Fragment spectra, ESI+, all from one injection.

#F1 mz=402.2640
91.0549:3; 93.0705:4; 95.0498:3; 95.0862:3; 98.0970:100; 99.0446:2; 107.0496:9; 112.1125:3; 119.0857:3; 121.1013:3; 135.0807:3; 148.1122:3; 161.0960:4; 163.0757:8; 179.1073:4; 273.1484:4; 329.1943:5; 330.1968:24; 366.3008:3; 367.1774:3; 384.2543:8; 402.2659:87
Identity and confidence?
Ion formula C24H36NO4+; adduct and structure open. Retention time: 387 s.

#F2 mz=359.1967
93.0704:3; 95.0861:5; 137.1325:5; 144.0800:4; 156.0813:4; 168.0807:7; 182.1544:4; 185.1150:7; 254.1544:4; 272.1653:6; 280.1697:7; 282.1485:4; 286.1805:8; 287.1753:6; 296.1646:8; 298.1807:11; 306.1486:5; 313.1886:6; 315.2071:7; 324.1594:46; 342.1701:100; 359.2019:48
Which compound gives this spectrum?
C20H27N2O4+; most likely C20H26N2O4 as [M+H]+. No structure assigned. Retention time: 390 s.
Candidates for C20H26N2O4 [M+H]+, with the chance of each: O=C(O)CCCCCCCC1NC(C(=O)O)Cc2c1[nH]c1ccccc21 (in silico), p=17% | none of these, p=83%

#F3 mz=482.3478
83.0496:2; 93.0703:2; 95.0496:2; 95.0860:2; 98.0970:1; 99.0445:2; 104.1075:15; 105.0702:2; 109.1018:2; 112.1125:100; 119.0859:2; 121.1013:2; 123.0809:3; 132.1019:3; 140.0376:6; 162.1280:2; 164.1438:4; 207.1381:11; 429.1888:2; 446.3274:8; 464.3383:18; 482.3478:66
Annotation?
Ion formula C27H48NO6+; adduct and structure open. Class: Steroids and steroid derivatives. Retention time: 397 s.

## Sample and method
Source given for the study: environmental samples
MS platform: Q Exactive
Preparation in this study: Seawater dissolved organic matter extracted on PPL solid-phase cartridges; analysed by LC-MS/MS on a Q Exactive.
Setting: coastal survey (SMART)
Material: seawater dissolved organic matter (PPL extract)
Extract: PPL solid phase extraction
Study: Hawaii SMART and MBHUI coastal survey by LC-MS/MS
